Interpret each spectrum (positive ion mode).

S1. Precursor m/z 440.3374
117.0549/100 (C5H9O3+)
311.1851/30 (C17H27O5+)
145.0859/19 (C7H13O3+)
367.2478/12 (C21H35O5+ (C4H11N lost))
340.3212/11 (C21H42NO2+)
121.0650/9 (C8H9O+)
133.0648/8 (C9H9O+)
283.2629/8 (C18H35O2+)
233.1535/8 (C15H21O2+)
177.1273/8 (C12H17O+)
95.0860/8 (C7H11+)
109.1016/6 (C8H13+)
149.0962/6 (C10H13O+)
189.1270/6 (C13H17O+)
Interpretation: Ion C25H46NO5+, likely [M+NH4]+ of C25H42O5; structure open. Retention 681 s.

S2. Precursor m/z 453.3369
367.2634/100 (C25H35O2+ (C5H10O lost))
453.3353/68 (C30H45O3+ (precursor))
109.1015/41 (C8H13+)
95.0861/40 (C7H11+)
81.0705/28 (C6H9+)
311.2008/25 (C21H27O2+)
107.0860/24 (C8H11+)
121.1013/23 (C9H13+)
133.1013/23 (C10H13+)
135.1170/22 (C10H15+)
89.0602/20
83.0862/19 (C6H11+)
93.0704/18 (C7H9+)
119.0857/18 (C9H11+)
Interpretation: Ion formula C30H45O3+; adduct and structure open. Retention 681 s.

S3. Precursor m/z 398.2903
117.0549/100 (C5H9O3+)
255.1228/29 (C13H19O5+)
131.0704/14 (C6H11O3+)
149.0962/11 (C10H13O+)
177.0909/10 (C11H13O2+)
85.1018/8 (C6H13+)
121.0650/7 (C8H9O+)
133.0652/7 (C9H9O+)
171.1380/6 (C10H19O2+)
139.1118/5 (C9H15O+)
135.0805/4 (C9H11O+)
Interpretation: Ion C22H40NO5+, likely [M+NH4]+ of C22H36O5; structure open. Retention 682 s.

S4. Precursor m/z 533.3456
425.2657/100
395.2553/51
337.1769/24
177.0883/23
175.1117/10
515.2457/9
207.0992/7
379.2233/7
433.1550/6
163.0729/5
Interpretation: No annotation. Retention 682 s.

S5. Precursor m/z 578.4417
237.1849/100 (C15H25O2+)
189.1274/31 (C13H17O+)
219.1743/26 (C15H23O+)
133.1013/26 (C10H13+)
137.1325/19 (C10H17+)
337.2735/18 (C21H37O3+)
151.1118/18 (C10H15O+)
135.0805/14 (C9H11O+)
113.0964/14 (C7H13O+)
95.0860/14 (C7H11+)
319.2629/12 (C21H35O2+)
177.1638/12 (C13H21+)
281.2476/11 (C18H33O2+)
255.1952/11 (C15H27O3+)
Interpretation: Ion C34H60NO6+, likely [M+NH4]+ of C34H56O6; structure open. Retention 683 s.

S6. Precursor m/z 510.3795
401.3046/100 (C26H41O3+)
89.0602/90
95.0859/83 (C7H11+)
369.2787/72
81.0705/61 (C6H9+)
109.1014/58 (C8H13+)
121.1013/55 (C9H13+)
443.3115/55
135.1169/54 (C10H15+)
133.0860/52
429.2990/50
411.2856/49
383.2929/43
149.1327/43 (C11H17+)
Interpretation: Ion C29H52NO6+, likely [M+NH4]+ of C29H48O6; structure open. Retention 693 s.

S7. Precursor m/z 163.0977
122.0715/100 (C6H8N3+ (C2H3N lost))
163.0980/76 (C8H11N4+ (precursor))
136.0870/43 (C7H10N3+ (HCN lost))
81.0453/29 (C4H5N2+ (C4H6N2 lost))
82.0532/23
123.0793/20 (C6H9N3+•)
140.0818/16
97.0764/12 (C5H9N2+ (C3H2N2 lost))
95.0609/10 (C5H7N2+ (C3H4N2 lost))
Interpretation: Ion formula C8H11N4+; adduct and structure open. Retention 694 s.

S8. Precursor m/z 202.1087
161.0822/100 (C8H9N4+ (C2H3N lost))
202.1083/25 (C10H12N5+ (precursor))
120.0558/25 (C6H6N3+ (C4H6N2 lost))
179.0928/19
93.0452/9 (C5H5N2+)
79.0297/8 (C4H3N2+)
134.0715/6 (C7H8N3+ (C3H4N2 lost))
121.0638/5
Interpretation: Ion formula C10H12N5+; adduct and structure open. Retention 697 s.

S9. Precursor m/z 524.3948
95.0859/100 (C7H11+)
109.1015/100 (C8H13+)
443.3145/93
121.1014/74 (C9H13+)
415.3212/72 (C27H43O3+)
127.0390/70 (C6H7O3+)
81.0704/67 (C6H9+)
107.0858/66 (C8H11+)
425.3046/64 (C28H41O3+ (C2H13NO3 lost))
457.3278/62
135.1170/59 (C10H15+)
383.2938/56
133.1011/55 (C10H13+)
147.1168/53 (C11H15+)
Interpretation: Ion C30H54NO6+, likely [M+NH4]+ of C30H50O6; structure open. Retention 698 s.

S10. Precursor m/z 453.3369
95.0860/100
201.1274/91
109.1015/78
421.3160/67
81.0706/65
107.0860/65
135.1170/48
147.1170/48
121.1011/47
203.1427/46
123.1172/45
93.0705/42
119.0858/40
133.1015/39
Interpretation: Unassigned. Retention 699 s.

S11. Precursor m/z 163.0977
122.0715/100 (C6H8N3+ (C2H3N lost))
163.0979/80 (C8H11N4+ (precursor))
136.0869/45 (C7H10N3+ (HCN lost))
81.0453/28 (C4H5N2+ (C4H6N2 lost))
82.0531/24
123.0792/20 (C6H9N3+•)
140.0818/15
97.0764/13 (C5H9N2+ (C3H2N2 lost))
95.0608/11 (C5H7N2+ (C3H4N2 lost))
121.0763/4 (C7H9N2+ (CH2N2 lost))
Interpretation: Ion formula C8H11N4+; adduct and structure open. Retention 701 s.

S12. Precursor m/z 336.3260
95.0860/100 (C7H11+)
81.0705/94 (C6H9+)
319.2995/68 (C22H39O+ (NH3 lost))
83.0862/60 (C6H11+)
109.1014/60 (C8H13+)
121.1015/41 (C9H13+)
97.1017/39 (C7H13+)
301.2892/39 (C22H37+ (H2O + NH3 lost))
123.1171/37 (C9H15+)
135.1169/35 (C10H15+)
336.3255/30 (C22H42NO+ (precursor))
133.1014/27 (C10H13+)
107.0858/27 (C8H11+)
93.0703/26 (C7H9+)
Interpretation: Ion formula C22H42NO+; adduct and structure open. Retention 702 s.

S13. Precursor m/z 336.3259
95.0860/100 (C7H11+)
81.0705/88 (C6H9+)
319.2993/67 (C22H39O+ (NH3 lost))
109.1015/58 (C8H13+)
83.0861/54 (C6H11+)
97.1016/47 (C7H13+)
301.2886/38 (C22H37+ (H2O + NH3 lost))
121.1014/31 (C9H13+)
123.1170/30 (C9H15+)
336.3252/29 (C22H42NO+ (precursor))
135.1170/25 (C10H15+)
133.1012/25 (C10H13+)
93.0703/22 (C7H9+)
107.0859/21 (C8H11+)
Interpretation: Ion formula C22H42NO+; adduct and structure open. Retention 708 s.

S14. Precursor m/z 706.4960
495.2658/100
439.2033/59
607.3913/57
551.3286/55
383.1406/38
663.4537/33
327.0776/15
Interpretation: No confident match or formula. Retention 712 s.

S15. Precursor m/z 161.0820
120.0559/100 (C6H6N3+ (C2H3N lost))
161.0822/73 (C8H9N4+ (precursor))
121.0637/60 (C6H7N3+•)
138.0662/23
79.0297/20 (C4H3N2+ (C4H6N2 lost))
93.0452/18 (C5H5N2+ (C3H4N2 lost))
134.0716/9 (C7H8N3+ (HCN lost))
105.0702/5
Interpretation: Ion formula C8H9N4+; adduct and structure open. Retention 713 s.

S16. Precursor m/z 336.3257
81.0705/100 (C6H9+)
95.0860/94 (C7H11+)
319.2994/68 (C22H39O+ (NH3 lost))
109.1014/62 (C8H13+)
83.0861/47 (C6H11+)
97.1016/46 (C7H13+)
301.2885/41
123.1170/34 (C9H15+)
121.1012/31 (C9H13+)
133.1013/30 (C10H13+)
135.1167/27 (C10H15+)
107.0860/26 (C8H11+)
336.3264/25 (C22H42NO+ (precursor))
147.1169/24 (C11H15+)
Interpretation: Ion formula C22H42NO+; adduct and structure open. Retention 714 s.

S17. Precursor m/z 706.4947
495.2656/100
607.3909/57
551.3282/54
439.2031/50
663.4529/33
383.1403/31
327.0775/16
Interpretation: Unassigned. Retention 716 s.

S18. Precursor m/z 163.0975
122.0715/100 (C6H8N3+ (C2H3N lost))
163.0978/88 (C8H11N4+ (precursor))
136.0869/45 (C7H10N3+ (HCN lost))
81.0453/29 (C4H5N2+ (C4H6N2 lost))
82.0531/24
123.0793/22 (C6H9N3+•)
140.0817/14
97.0765/13 (C5H9N2+ (C3H2N2 lost))
95.0608/12 (C5H7N2+ (C3H4N2 lost))
Interpretation: Ion formula C8H11N4+; adduct and structure open. Retention 717 s.

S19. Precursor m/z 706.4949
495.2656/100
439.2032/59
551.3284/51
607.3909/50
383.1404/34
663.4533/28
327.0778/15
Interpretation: No confident match or formula. Retention 721 s.

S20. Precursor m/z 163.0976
122.0715/100 (C6H8N3+ (C2H3N lost))
163.0978/79 (C8H11N4+ (precursor))
136.0869/45 (C7H10N3+ (HCN lost))
81.0453/26 (C4H5N2+ (C4H6N2 lost))
82.0531/21
123.0792/19 (C6H9N3+•)
97.0764/14 (C5H9N2+ (C3H2N2 lost))
140.0818/12
95.0609/10 (C5H7N2+ (C3H4N2 lost))
Interpretation: Ion formula C8H11N4+; adduct and structure open. Retention 723 s.

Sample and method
Source given for the study: environmental samples
MS platform: Q Exactive
Preparation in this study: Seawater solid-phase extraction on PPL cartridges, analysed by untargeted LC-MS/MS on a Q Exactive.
Material: coastal sea water DOM
Extract: PPL solid-phase extraction
Data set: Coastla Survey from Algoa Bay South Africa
